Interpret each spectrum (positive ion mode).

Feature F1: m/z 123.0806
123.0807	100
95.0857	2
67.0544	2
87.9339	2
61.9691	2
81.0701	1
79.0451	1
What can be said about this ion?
C8H11O+; most likely C8H10O as [M+H]+. No structure assigned. (p = 0.97). Retention time: 7.0 min.
Annotated peaks: 67.0544: C5H7+; 81.0701: C6H9+; 95.0857: C7H11+; 123.0807: C8H11O+ precursor

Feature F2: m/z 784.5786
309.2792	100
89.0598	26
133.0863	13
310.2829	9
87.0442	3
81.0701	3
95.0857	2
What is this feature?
C40H82NO13+; most likely C40H78O13 as [M+NH4]+. No structure assigned. (p = 0.98). Retention time: 7.5 min.
Structure candidates for C40H78O13 [M+NH4]+, most likely first: 0.20 CCCCCCCCC=CCCCCCCCC(=O)OCCOCCOCCOCCOCCOCCOCCOCCOCCOCCOCCO (in silico); 0.80 not listed
Annotated peaks: 89.0598: C4H9O2+; 133.0863: C6H13O3+; 309.2792: C20H37O2+

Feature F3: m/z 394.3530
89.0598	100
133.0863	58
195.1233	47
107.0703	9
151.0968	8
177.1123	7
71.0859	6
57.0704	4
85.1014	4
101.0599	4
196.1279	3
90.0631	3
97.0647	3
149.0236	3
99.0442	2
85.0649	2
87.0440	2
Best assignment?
C21H48NO5+; most likely C21H44O5 as [M+NH4]+. No structure assigned. Likely class: Organooxygen compounds. (p = 0.97). Retention time: 6.8 min.
Structure candidates for C21H44O5 [M+NH4]+, most likely first: 0.13 2-[2-[2-(2-tridecoxyethoxy)ethoxy]ethoxy]ethanol, CCCCCCCCCCCCCOCCOCCOCCOCCO; 0.06 2-[2-[2-(2-tridecan-7-yloxyethoxy)ethoxy]ethoxy]ethanol, CCCCCCC(CCCCCC)OCCOCCOCCOCCO; 0.04 CCCCCCCCCCCC(C)OCCOCCOCCOCCO (in silico); 0.77 not listed
Annotated peaks: 57.0704: C4H9+; 71.0859: C5H11+; 107.0703: C4H11O3+; 151.0968: C6H15O4+; 195.1233: C8H19O5+

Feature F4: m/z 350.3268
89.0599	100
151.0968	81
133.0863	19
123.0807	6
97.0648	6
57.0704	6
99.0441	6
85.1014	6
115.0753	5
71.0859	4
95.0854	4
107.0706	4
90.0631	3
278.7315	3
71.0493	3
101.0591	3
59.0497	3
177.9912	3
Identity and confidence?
C19H44NO4+; most likely C19H40O4 as [M+NH4]+. No structure assigned. Likely class: Organooxygen compounds. (p = 0.93). Retention time: 6.8 min.
Structure candidates for C19H40O4 [M+NH4]+, most likely first: 0.50 2-[2-(2-tridecoxyethoxy)ethoxy]ethanol, CCCCCCCCCCCCCOCCOCCOCCO; 0.09 2-[2-(2-tridecan-2-yloxyethoxy)ethoxy]ethanol, CCCCCCCCCCCC(C)OCCOCCOCCO; 0.41 not listed
Annotated peaks: 57.0704: C4H9+; 85.1014: C6H13+; 97.0648: C6H9O+; 99.0441: C5H7O2+; 115.0753: C6H11O2+; 123.0807: C8H11O+; 151.0968: C6H15O4+

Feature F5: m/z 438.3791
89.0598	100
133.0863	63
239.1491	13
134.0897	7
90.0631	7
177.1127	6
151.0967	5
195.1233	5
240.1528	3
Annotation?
C23H52NO6+; most likely C23H48O6 as [M+NH4]+. No structure assigned. Likely class: Organooxygen compounds. (p = 0.90). Retention time: 6.7 min.
Structure candidates for C23H48O6 [M+NH4]+, most likely first: 0.13 2-[2-[2-[2-(2-tridecoxyethoxy)ethoxy]ethoxy]ethoxy]ethanol, CCCCCCCCCCCCCOCCOCCOCCOCCOCCO; 0.08 CCCCCCCCCCCC(C)OCCOCCOCCOCCOCCO (in silico); 0.03 CCCCCCCC(CCCCC)OCCOCCOCCOCCOCCO; 0.76 not listed
Annotated peaks: 151.0967: C6H15O4+; 195.1233: C8H19O5+; 239.1491: C10H23O6+

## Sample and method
Organism or sample type: Homo sapiens
Instrument: Q Exactive
Method: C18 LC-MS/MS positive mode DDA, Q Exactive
Treatment: hydrogen peroxide bleaching
Material: tooth crown (enamel and dentin)
Dataset: phase 3 300 human teeth samples
Accession: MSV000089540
